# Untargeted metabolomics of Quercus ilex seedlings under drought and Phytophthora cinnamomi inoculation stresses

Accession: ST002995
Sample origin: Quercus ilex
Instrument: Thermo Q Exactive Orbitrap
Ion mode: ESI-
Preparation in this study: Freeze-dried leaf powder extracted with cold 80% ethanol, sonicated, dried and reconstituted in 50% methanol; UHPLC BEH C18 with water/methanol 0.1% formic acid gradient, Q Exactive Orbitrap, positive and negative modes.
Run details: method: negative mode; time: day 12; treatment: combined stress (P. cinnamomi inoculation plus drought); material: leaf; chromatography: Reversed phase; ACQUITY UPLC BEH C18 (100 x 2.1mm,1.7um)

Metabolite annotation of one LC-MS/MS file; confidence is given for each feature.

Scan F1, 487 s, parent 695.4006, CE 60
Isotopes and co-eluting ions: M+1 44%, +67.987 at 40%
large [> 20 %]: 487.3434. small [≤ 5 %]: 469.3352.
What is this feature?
Ion C37H59O12-, likely [M+HCOO]- of C36H58O10; structure open. (p = 0.98).
Ranked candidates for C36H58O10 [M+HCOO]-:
- Pedunculoside, CC1CCC2(C(=O)OC3OC(CO)C(O)C(O)C3O)CCC3(C)C(=CCC4C5(C)CCC(O)C(C)(CO)C5CCC43C)C2C1(C)O, p=0.19
- Rosamultin, CC1CCC2(C(=O)OC3OC(CO)C(O)C(O)C3O)CCC3(C)C(=CCC4C5(C)CC(O)C(O)C(C)(C)C5CCC43C)C2C1(C)O, p=0.09
- something else, p=0.72
Fragment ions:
- 487.3434 C30H47O5-

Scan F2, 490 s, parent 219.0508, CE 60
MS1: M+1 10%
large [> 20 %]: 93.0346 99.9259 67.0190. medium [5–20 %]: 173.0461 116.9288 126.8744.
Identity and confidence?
Ion formula C8H11O7-; adduct and structure open. (p = 1.00).
Fragment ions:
- 173.0461 C7H9O5- (loss of CH2O2)
- 93.0346 C6H5O- (loss of C2H6O6)
- 67.0190 C4H3O- (loss of C4H8O6)

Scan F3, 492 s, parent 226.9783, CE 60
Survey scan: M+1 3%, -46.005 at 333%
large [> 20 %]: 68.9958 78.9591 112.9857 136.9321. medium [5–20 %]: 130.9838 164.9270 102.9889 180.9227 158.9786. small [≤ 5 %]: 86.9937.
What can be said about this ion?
Unknown.

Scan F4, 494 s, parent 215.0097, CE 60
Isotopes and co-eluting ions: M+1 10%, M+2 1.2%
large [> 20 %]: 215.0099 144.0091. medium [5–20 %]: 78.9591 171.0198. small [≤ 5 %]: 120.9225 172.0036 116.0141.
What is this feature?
Ion C10H3N2O4-, likely [M-H]- of C10H4N2O4; structure open. (p = 0.99).
Ranked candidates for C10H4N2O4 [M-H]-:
- pyrrolo[3,4-f]isoindole-1,3,5,7-tetrone, O=c1[nH]c(=O)c2cc3c(=O)[nH]c(=O)c3cc12, p=0.49
- pyrrolo[3,4-e]isoindole-1,3,6,8-tetrone, O=c1[nH]c(=O)c2c1ccc1c(=O)[nH]c(=O)c12, p=0.11
- 3,5-diiminofuro[3,4-f][2]benzofuran-1,7-dione, N=c1oc(=O)c2cc3c(=O)oc(=N)c3cc12, p=0.04
- something else, p=0.36

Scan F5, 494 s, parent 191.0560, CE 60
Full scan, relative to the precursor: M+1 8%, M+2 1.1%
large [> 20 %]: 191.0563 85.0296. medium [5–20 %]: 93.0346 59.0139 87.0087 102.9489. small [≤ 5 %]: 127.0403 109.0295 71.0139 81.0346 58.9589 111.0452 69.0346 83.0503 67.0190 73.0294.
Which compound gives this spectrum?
Neutral formula C7H12O6 ([M-H]-); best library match Quinic acid, SMILES O=C(O)C1(O)CC(O)C(O)C(O)C1.
Fragment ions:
- 191.0563 C7H11O6- precursor
- 127.0403 C6H7O3- (loss of CH2O2 + H2O)
- 111.0452 C6H7O2- (loss of CH4O4)
- 109.0295 C6H5O2- (loss of CH6O4)
- 93.0346 C6H5O- (loss of CH6O5)
- 87.0087 C3H3O3- (loss of C4H8O3)
- 85.0296 C4H5O2- (loss of C3H6O4)
- 83.0503 C5H7O- (loss of C2H4O5)
- 81.0346 C5H5O- (loss of C2H6O5)
- 73.0294 C3H5O2- (loss of C4H6O4)
- 71.0139 C3H3O2- (loss of C4H8O4)
- 69.0346 C4H5O- (loss of C3H6O5)
- 67.0190 C4H3O- (loss of C3H8O5)
- 59.0139 C2H3O2- acetate or sugar cross-ring ion

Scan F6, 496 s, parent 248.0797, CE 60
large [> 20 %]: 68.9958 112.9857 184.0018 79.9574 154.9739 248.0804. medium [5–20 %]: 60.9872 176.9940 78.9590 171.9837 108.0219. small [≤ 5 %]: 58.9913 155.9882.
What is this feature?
Unknown.

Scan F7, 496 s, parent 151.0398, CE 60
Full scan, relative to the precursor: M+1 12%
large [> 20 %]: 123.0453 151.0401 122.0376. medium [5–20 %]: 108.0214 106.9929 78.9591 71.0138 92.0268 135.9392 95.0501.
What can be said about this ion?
Ion formula C8H7O3-; adduct and structure open. (p = 1.00).
Fragment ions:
- 151.0401 C8H7O3- precursor
- 123.0453 C7H7O2- (loss of CO)
- 122.0376 C7H6O2-•
- 108.0214 C6H4O2-•
- 95.0501 C6H7O- (loss of C2O2)
- 71.0138 C3H3O2- (loss of C5H4O)

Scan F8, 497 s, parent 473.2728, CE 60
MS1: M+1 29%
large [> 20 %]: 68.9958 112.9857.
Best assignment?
No confident match or formula.

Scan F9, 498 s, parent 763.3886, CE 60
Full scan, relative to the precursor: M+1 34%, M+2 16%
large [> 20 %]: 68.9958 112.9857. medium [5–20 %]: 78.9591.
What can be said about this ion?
Ion formula C38H60NaO14-; adduct and structure open. This ion alone may not settle the call. (p = 0.93).
Fragment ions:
- 112.9857 C2H2NaO4-
- 68.9958 CH2NaO2-

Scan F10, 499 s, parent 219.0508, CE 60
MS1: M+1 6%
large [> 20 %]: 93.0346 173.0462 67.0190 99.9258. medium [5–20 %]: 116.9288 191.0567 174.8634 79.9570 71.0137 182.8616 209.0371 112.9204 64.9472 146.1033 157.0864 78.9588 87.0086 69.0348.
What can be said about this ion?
Ion formula C8H11O7-; adduct and structure open. Likely class: Organooxygen compounds. (p = 0.99).
Fragment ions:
- 191.0567 C7H11O6- (loss of CO)
- 173.0462 C7H9O5- (loss of CH2O2)
- 93.0346 C6H5O- (loss of C2H6O6)
- 87.0086 C3H3O3- (loss of C5H8O4)
- 71.0137 C3H3O2- (loss of C5H8O5)
- 69.0348 C4H5O- (loss of C4H6O6)
- 67.0190 C4H3O- (loss of C4H8O6)

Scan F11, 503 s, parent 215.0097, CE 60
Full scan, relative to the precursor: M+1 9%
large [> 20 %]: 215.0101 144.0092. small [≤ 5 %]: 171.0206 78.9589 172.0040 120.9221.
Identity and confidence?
Ion C10H3N2O4-, likely [M-H]- of C10H4N2O4; structure open. (p = 0.99).
Ranked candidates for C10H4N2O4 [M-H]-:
- pyrrolo[3,4-f]isoindole-1,3,5,7-tetrone, O=c1[nH]c(=O)c2cc3c(=O)[nH]c(=O)c3cc12, p=0.49
- pyrrolo[3,4-e]isoindole-1,3,6,8-tetrone, O=c1[nH]c(=O)c2c1ccc1c(=O)[nH]c(=O)c12, p=0.11
- 3,5-diiminofuro[3,4-f][2]benzofuran-1,7-dione, N=c1oc(=O)c2cc3c(=O)oc(=N)c3cc12, p=0.04
- something else, p=0.36

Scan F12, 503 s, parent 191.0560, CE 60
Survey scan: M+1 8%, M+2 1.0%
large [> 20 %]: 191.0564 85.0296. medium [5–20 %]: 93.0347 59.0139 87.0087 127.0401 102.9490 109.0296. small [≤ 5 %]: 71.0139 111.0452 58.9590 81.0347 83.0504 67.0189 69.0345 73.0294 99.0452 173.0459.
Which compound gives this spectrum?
Level 2: Quinic acid | C7H12O6 | [M-H]- | O=C(O)C1(O)CC(O)C(O)C(O)C1.
Fragment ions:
- 191.0564 C7H11O6- precursor
- 173.0459 C7H9O5- (loss of H2O)
- 127.0401 C6H7O3- (loss of CH2O2 + H2O)
- 111.0452 C6H7O2- (loss of CH4O4)
- 109.0296 C6H5O2- (loss of CH6O4)
- 99.0452 C5H7O2- (loss of C2H4O4)
- 93.0347 C6H5O- (loss of CH6O5)
- 87.0087 C3H3O3- (loss of C4H8O3)
- 85.0296 C4H5O2- (loss of C3H6O4)
- 83.0504 C5H7O- (loss of C2H4O5)
- 81.0347 C5H5O- (loss of C2H6O5)
- 73.0294 C3H5O2- (loss of C4H6O4)
- 71.0139 C3H3O2- (loss of C4H8O4)
- 69.0345 C4H5O- (loss of C3H6O5)
- 67.0189 C4H3O- (loss of C3H8O5)
- 59.0139 C2H3O2- acetate or sugar cross-ring ion

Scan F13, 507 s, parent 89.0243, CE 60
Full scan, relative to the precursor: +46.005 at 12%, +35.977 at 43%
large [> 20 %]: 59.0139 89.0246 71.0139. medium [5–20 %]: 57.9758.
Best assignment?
Ion C3H5O3-, likely [M-H]- of C3H6O3; structure open. (p = 0.90).
Ranked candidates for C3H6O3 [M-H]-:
- cyclopropane-1,1,2-triol, OC1CC1(O)O, p=0.28
- Dihydroxyacetone, O=C(CO)CO, p=0.15
- 3-hydroxypropionic acid, O=C(O)CCO, p=0.08
- 2-(hydroxymethyl)oxiran-2-ol, OCC1(O)CO1, p=0.08
- something else, p=0.41
Fragment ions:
- 89.0246 C3H5O3- precursor
- 71.0139 C3H3O2- (loss of H2O)
- 59.0139 C2H3O2- (loss of CH2O)

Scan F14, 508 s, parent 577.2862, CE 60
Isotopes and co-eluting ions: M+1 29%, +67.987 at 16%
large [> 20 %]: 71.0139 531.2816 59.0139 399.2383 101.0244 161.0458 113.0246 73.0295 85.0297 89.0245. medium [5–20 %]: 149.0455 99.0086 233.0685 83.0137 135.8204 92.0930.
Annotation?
Level 3: related to the [M+HCOO]- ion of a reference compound, CC12CCC(C(OC3OC(COC4OCC(O)(CO)C4O)C(O)C(O)C3O)C1)C(C)(C)O2, with +C5H8 (+68.0626 Da). Likely C26H44O11, observed as [M+HCOO]-. The link is tentative.
Fragment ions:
- 531.2816 C26H43O11- (loss of CH2O2)
- 399.2383 C21H35O7- (loss of C6H10O6)
- 161.0458 C6H9O5-
- 149.0455 C5H9O5-
- 113.0246 C5H5O3-
- 101.0244 C4H5O3-
- 99.0086 C4H3O3-
- 89.0245 C3H5O3-
- 85.0297 C4H5O2-
- 83.0137 C4H3O2-
- 73.0295 C3H5O2-
- 71.0139 C3H3O2-
- 59.0139 C2H3O2-

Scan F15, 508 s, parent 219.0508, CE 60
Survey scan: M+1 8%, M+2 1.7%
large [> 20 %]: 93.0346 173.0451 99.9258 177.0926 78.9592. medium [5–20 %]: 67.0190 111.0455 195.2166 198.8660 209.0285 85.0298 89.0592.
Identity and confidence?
Ion formula C8H11O7-; adduct and structure open. Likely class: Organooxygen compounds. (p = 0.99).
Fragment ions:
- 173.0451 C7H9O5- (loss of CH2O2)
- 111.0455 C6H7O2- (loss of C2H4O5)
- 93.0346 C6H5O- (loss of C2H6O6)
- 85.0298 C4H5O2- (loss of C4H6O5)
- 67.0190 C4H3O- (loss of C4H8O6)

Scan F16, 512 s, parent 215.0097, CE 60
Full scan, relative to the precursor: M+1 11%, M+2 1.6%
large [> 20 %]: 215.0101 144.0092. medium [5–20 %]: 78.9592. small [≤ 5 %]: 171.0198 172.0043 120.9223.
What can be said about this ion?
Ion C10H3N2O4-, likely [M-H]- of C10H4N2O4; structure open. (p = 0.99).
Ranked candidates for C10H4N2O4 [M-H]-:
- pyrrolo[3,4-f]isoindole-1,3,5,7-tetrone, O=c1[nH]c(=O)c2cc3c(=O)[nH]c(=O)c3cc12, p=0.49
- pyrrolo[3,4-e]isoindole-1,3,6,8-tetrone, O=c1[nH]c(=O)c2c1ccc1c(=O)[nH]c(=O)c12, p=0.11
- 3,5-diiminofuro[3,4-f][2]benzofuran-1,7-dione, N=c1oc(=O)c2cc3c(=O)oc(=N)c3cc12, p=0.04
- something else, p=0.36

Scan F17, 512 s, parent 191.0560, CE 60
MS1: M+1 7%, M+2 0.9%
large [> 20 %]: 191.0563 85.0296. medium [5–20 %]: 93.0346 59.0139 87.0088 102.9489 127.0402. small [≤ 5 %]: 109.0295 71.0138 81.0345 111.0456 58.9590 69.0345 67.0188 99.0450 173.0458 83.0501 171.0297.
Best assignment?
Putatively Quinic acid (C7H12O6, [M-H]-): O=C(O)C1(O)CC(O)C(O)C(O)C1. Class: Organic oxygen compounds / Organooxygen compounds.
Fragment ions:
- 191.0563 C7H11O6- precursor
- 173.0458 C7H9O5- (loss of H2O)
- 127.0402 C6H7O3- (loss of CH2O2 + H2O)
- 111.0456 C6H7O2- (loss of CH4O4)
- 109.0295 C6H5O2- (loss of CH6O4)
- 99.0450 C5H7O2- (loss of C2H4O4)
- 93.0346 C6H5O- (loss of CH6O5)
- 87.0088 C3H3O3- (loss of C4H8O3)
- 85.0296 C4H5O2- (loss of C3H6O4)
- 83.0501 C5H7O- (loss of C2H4O5)
- 81.0345 C5H5O- (loss of C2H6O5)
- 71.0138 C3H3O2- (loss of C4H8O4)
- 69.0345 C4H5O- (loss of C3H6O5)
- 67.0188 C4H3O- (loss of C3H8O5)
- 59.0139 C2H3O2- acetate or sugar cross-ring ion

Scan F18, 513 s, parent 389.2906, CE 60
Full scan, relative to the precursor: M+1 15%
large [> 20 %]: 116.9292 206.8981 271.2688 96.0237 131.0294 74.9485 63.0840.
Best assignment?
Unassigned.

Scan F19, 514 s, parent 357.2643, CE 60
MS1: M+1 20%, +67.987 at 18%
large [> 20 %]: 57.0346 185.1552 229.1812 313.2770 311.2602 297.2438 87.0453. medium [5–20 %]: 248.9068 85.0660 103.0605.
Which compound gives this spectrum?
Ion formula C20H37O5-; adduct and structure open. Likely class: Prenol lipids. (p = 0.98).
Fragment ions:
- 311.2602 C19H35O3- (loss of CH2O2)
- 297.2438 C18H33O3- (loss of C2H4O2)
- 229.1812 C13H25O3- (loss of C7H12O2)
- 185.1552 C11H21O2- (loss of C9H16O3)
- 87.0453 C4H7O2-
- 85.0660 C5H9O-
- 57.0346 C3H5O-

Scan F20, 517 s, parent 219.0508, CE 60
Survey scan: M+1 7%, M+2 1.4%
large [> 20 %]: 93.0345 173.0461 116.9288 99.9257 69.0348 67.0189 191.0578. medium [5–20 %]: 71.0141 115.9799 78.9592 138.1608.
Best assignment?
Ion formula C8H11O7-; adduct and structure open. Likely class: Organooxygen compounds. (p = 0.99).
Fragment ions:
- 173.0461 C7H9O5- (loss of CH2O2)
- 93.0345 C6H5O- (loss of C2H6O6)
- 71.0141 C3H3O2- (loss of C5H8O5)
- 69.0348 C4H5O- (loss of C4H6O6)
- 67.0189 C4H3O- (loss of C4H8O6)
